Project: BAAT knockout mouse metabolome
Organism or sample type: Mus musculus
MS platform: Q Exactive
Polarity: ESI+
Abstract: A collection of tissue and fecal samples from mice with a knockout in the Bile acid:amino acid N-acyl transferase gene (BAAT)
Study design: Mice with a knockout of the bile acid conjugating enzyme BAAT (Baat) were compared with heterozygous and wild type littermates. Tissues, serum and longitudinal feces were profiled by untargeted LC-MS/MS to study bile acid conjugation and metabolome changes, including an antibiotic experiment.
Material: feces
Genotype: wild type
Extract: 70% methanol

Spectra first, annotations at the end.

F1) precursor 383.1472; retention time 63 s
strong (>30%): 347.1265 [C14H23N2O6S+ (2 H2O lost)] 329.1153 [C14H21N2O5S+ (3 H2O lost)] 299.1058 [C13H19N2O4S+ (CH8O4 lost)] 104.0529 [C4H10NS+] 81.0335 [C5H5O+] 61.0108 [C2H5S+] 56.0497 [C3H6N+]
medium (5-30%): 383.1480 [precursor] 216.0863 [C9H14NO5+ (C5H13NO3S lost)] 212.0739 182.0641 [C9H12NOS+] 168.0656 [C8H10NO3+] 164.0706 [C9H10NO2+] 70.0650 [C4H8N+]
F2) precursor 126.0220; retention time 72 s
strong (>30%): 126.0219 [precursor] 108.0113 [C2H6NO2S+ (H2O lost)]
medium (5-30%): 108.0444 98.0600 84.9596 84.0444 80.0494 70.0651
weak (<5%): 110.0232 108.9954 [C2H5O3S+ (NH3 lost)] 84.0807 81.0336 56.0496 55.0545
F3) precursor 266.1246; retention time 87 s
strong (>30%): 150.0774 [C6H8N5+ (C5H8O3 lost)]
medium (5-30%): 266.1245 [precursor] 156.9976
weak (<5%): 243.1060 241.0900 238.0155 235.0704 197.0281 176.0158 142.9822 120.0811 117.0552 [C5H9O3+ (C6H7N5 lost)] 116.9662 84.0808
F4) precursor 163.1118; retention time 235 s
strong (>30%): 163.1117 [precursor] 135.1168 [C10H15+ (CO lost)] 119.0855 [C9H11+ (C2H4O lost)] 93.0698 [C7H9+ (C4H6O lost)] 79.0542 [C6H7+ (C5H8O lost)]
medium (5-30%): 145.1013 [C11H13+ (H2O lost)] 121.1012 [C9H13+ (C2H2O lost)] 117.0699 [C9H9+ (C2H6O lost)] 107.0855 [C8H11+ (C3H4O lost)] 105.0696 [C8H9+ (C3H6O lost)] 81.0699 [C6H9+ (C5H6O lost)] 67.0542 [C5H7+ (C6H8O lost)]
weak (<5%): 145.0479 95.0489 [C6H7O+ (C5H8 lost)]
F5) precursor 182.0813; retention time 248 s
strong (>30%): 164.0705 [C9H10NO2+ (H2O lost)] 136.0757 [C8H10NO+ (CH2O2 lost)]
medium (5-30%): 140.0705 [C7H10NO2+ (C2H2O lost)] 113.9634
weak (<5%): 182.0803 [precursor] 139.0740 131.9736 126.0546 122.1046 121.1015 108.0807 [C7H10N+ (C2H2O3 lost)] 95.0489 [C6H7O+ (C3H5NO2 lost)] 93.0698 [C7H9+ (C2H3NO3 lost)] 81.0702 [C6H9+ (C3H3NO3 lost)]
F6) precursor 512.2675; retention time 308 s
strong (>30%): 126.0219 [C2H8NO3S+]
medium (5-30%): 494.2563 [C26H40NO6S+ (H2O lost)] 476.2453 [C26H38NO5S+ (2 H2O lost)] 448.2509 [C25H38NO4S+ (CH2O2 + H2O lost)] 387.2525 [C24H35O4+ (C2H7NO3S lost)] 147.1164 [C11H15+] 145.1009 [C11H13+] 130.0652 [C9H8N+] 119.0855 [C9H11+] 107.0855 [C8H11+] 105.0698 [C8H9+] 95.0854 [C7H11+] 93.0698 [C7H9+] 67.0542 [C5H7+]
F7) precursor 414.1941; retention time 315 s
strong (>30%): 151.0753 [C9H11O2+]
medium (5-30%): 414.1914 [precursor] 289.1789 [C18H25O3+ (C2H7NO3S lost)] 276.1271 [C12H22NO4S+ (C8H10O2 lost)] 264.1268 [C11H22NO4S+ (C9H10O2 lost)] 191.1062 [C12H15O2+] 126.0218 [C2H8NO3S+] 123.0804 [C8H11O+] 109.1011 [C8H13+] 95.0857 [C7H11+] 93.0700 [C7H9+] 81.0699 [C6H9+] 69.0699 [C5H9+] 67.0543 [C5H7+]
F8) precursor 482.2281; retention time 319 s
strong (>30%): 313.1542 [C18H21N2O3+ (C8H11NO3 lost)] 126.0219 106.0650 [C7H8N+]
medium (5-30%): 482.2252 [precursor] 464.2802 359.1596 [C19H23N2O5+ (C7H9NO lost)] 358.1513 [C19H22N2O5+•] 285.1596 [C17H21N2O2+ (C9H11NO4 lost)] 180.1016 [C10H14NO2+] 166.0862 [C9H12NO2+] 148.0758 [C9H10NO+] 120.0806 [C8H10N+] 105.0700 [C8H9+] 95.0856 [C7H11+]
F9) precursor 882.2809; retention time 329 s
strong (>30%): 147.0440 [C9H7O2+]
medium (5-30%): 127.0388 [C6H7O3+] 119.0491 [C8H7O+] 109.0283 [C6H5O2+]
weak (<5%): 419.1134 229.0696 99.0441 81.0334
F10) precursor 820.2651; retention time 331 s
strong (>30%): 147.0440 [C9H7O2+]
medium (5-30%): 315.0854 [C17H15O6+] 273.0750 [C15H13O5+] 169.0493 [C8H9O4+] 127.0389 [C6H7O3+] 119.0491 [C8H7O+] 109.0284 [C6H5O2+] 81.0333 [C5H5O+]
weak (<5%): 497.1451 [C26H25O10+] 255.0647 99.0442 97.0284 91.0653 91.0603
F11) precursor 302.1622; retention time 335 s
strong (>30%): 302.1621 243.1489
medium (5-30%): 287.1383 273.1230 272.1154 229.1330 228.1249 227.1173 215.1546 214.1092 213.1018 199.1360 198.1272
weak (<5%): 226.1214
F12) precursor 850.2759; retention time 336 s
strong (>30%): 147.0440 [C9H7O2+]
medium (5-30%): 527.1526 [C27H27O11+] 315.0856 [C17H15O6+] 273.0756 [C15H13O5+] 177.0548 [C10H9O3+] 169.0494 [C8H9O4+] 127.0389 [C6H7O3+] 119.0493 [C8H7O+] 109.0284 [C6H5O2+] 81.0334 [C5H5O+]
weak (<5%): 145.0287 [C9H5O2+] 99.0439 97.0283 91.0653
F13) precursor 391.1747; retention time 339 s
strong (>30%): 292.1305 [C16H20O5+•] 277.1068 [C15H17O5+ (C6H10O2 lost)] 259.0964 [C15H15O4+ (C6H12O3 lost)]
medium (5-30%): 355.2622 221.0437 [C11H9O5+ (C10H18O2 lost)] 95.0855 [C7H11+] 81.0698 [C6H9+]
weak (<5%): 327.1590 [C20H23O4+ (CH2O2 + H2O lost)] 244.0725 241.0856 [C15H13O3+ (C6H14O4 lost)] 193.0494 [C10H9O4+ (C11H18O3 lost)] 159.1171 [C12H15+] 105.0700 [C8H9+] 57.0701 [C4H9+]
F14) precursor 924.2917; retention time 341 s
strong (>30%): 147.0440 [C9H7O2+]
medium (5-30%): 127.0389 [C6H7O3+] 119.0491 [C8H7O+] 109.0284 [C6H5O2+]
weak (<5%): 419.1125 273.0758 169.0488 97.0283 91.0653 91.0594 85.0283 81.0334

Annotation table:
F1 (383.1472): Likely formula C14H26N2O8S ([M+H]+, ion C14H27N2O8S+). Likely class: Carboxylic acids and derivatives.
Ranked candidates for C14H26N2O8S [M+H]+: 0.09 CSCCC(NCC(=O)C(O)C(O)C(O)CO)C(=O)NC(C)C(=O)O (in silico); 0.03 CSCCC(NC(=O)C(C)NCC(=O)C(O)C(O)C(O)CO)C(=O)O (in silico); 0.88 something else
F2 (126.0220): Composition C2H8NO3S+; not identified further. Likely class: Organic sulfonic acids and derivatives. Possibly formed in the source. (p = 1.00)
F3 (266.1246): Likely formula C11H15N5O3 ([M+H]+, ion C11H16N5O3+). (p = 0.96).
Ranked candidates for C11H15N5O3 [M+H]+: 0.18 N6-Methyl-deoxyadenosine, CNc1ncnc2c1ncn2C1CC(O)C(CO)O1; 0.82 something else
F4 (163.1118): Level 3: related to the [M+H-2H2O]+ ion of Dihydrojasmonic Acid, CCCCCC1C(=O)CCC1CC(=O)O, with -CH2 (-14.0157 Da). (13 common, 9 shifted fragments) Ion formula C11H15O+. The link is tentative.
F5 (182.0813): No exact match. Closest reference: 3,4-dihydroxyphenylglycol, OCC(O)c1ccc(O)c(O)c1 ([M+H-H2O]+ 153.0546), shifted by +29.0265 (+CH3N). (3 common, 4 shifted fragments) Ion formula C9H12NO3+. The formula is firmer than the structure.
F6 (512.2675): Composition C26H42NO7S+; not identified further. Likely class: Steroids and steroid derivatives. (p = 0.99)
F7 (414.1941): Likely formula C20H31NO6S ([M+H]+, ion C20H32NO6S+). Likely class: Benzopyrans. (p = 0.96).
Ranked candidates for C20H31NO6S [M+H]+: 0.21 Cc1c(O)cc2c(c1C)OC(C)(CCCC(C)C(=O)NCCS(=O)(=O)O)CC2 (in silico); 0.79 something else
F8 (482.2281): Composition C26H32N3O6+; not identified further. This ion alone may not settle the call.
F9 (882.2809): Likely formula C43H44O19 ([M+NH4]+, ion C43H48NO19+). (p = 0.99).
Ranked candidates for C43H44O19 [M+NH4]+: 0.07 CC(=O)OCC1OC(OC2(COC(=O)C=Cc3ccc(O)cc3)OC(COC(=O)C=Cc3ccc(O)cc3)C(O)C2OC(=O)C=Cc2ccc(O)cc2)C(OC(C)=O)C(O)C1O (in silico); 0.05 CC(=O)OCC1OC(OC2(COC(=O)C=Cc3ccc(O)cc3)OC(COC(=O)C=Cc3ccc(O)cc3)C(O)C2OC(=O)C=Cc2ccc(O)cc2)C(O)C(OC(C)=O)C1O (in silico); 0.05 CC(=O)OCC1(OC2OC(CO)C(OC(C)=O)C(O)C2OC(=O)C=Cc2ccc(O)cc2)OC(COC(=O)C=Cc2ccc(O)cc2)C(O)C1OC(=O)C=Cc1ccc(O)cc1; 0.83 something else
F10 (820.2651): Likely formula C38H42O19 ([M+NH4]+, ion C38H46NO19+). Likely class: Carboxylic acids and derivatives.
Ranked candidates for C38H42O19 [M+NH4]+: 0.17 CC(=O)OCC1OC(OC2(COC(C)=O)OC(COC(=O)C=Cc3ccc(O)cc3)C(O)C2OC(=O)C=Cc2ccc(O)cc2)C(OC(C)=O)C(O)C1OC(C)=O (in silico); 0.83 something else
F11 (302.1622): No confident match or formula.
F12 (850.2759): Likely formula C39H44O20 ([M+NH4]+, ion C39H48NO20+). Likely class: Carboxylic acids and derivatives.
Ranked candidates for C39H44O20 [M+NH4]+: 0.07 COc1cc(C=CC(=O)OCC2OC(COC(C)=O)(OC3OC(COC(C)=O)C(OC(C)=O)C(O)C3OC(C)=O)C(OC(=O)C=Cc3ccc(O)cc3)C2O)ccc1O (in silico); 0.05 COc1cc(C=CC(=O)OC2C(O)C(COC(=O)C=Cc3ccc(O)cc3)OC2(COC(C)=O)OC2OC(COC(C)=O)C(OC(C)=O)C(O)C2OC(C)=O)ccc1O (in silico); 0.88 something else
F13 (391.1747): Likely formula C21H26O7 ([M+H]+, ion C21H27O7+). (p = 0.82)
F14 (924.2917): Likely formula C45H46O20 ([M+NH4]+, ion C45H50NO20+). Likely class: Carboxylic acids and derivatives. (p = 0.96).
Ranked candidates for C45H46O20 [M+NH4]+: 0.20 CC(=O)OCC1OC(OC2(COC(=O)C=Cc3ccc(O)cc3)OC(COC(=O)C=Cc3ccc(O)cc3)C(O)C2OC(=O)C=Cc2ccc(O)cc2)C(OC(C)=O)C(O)C1OC(C)=O (in silico); 0.80 something else
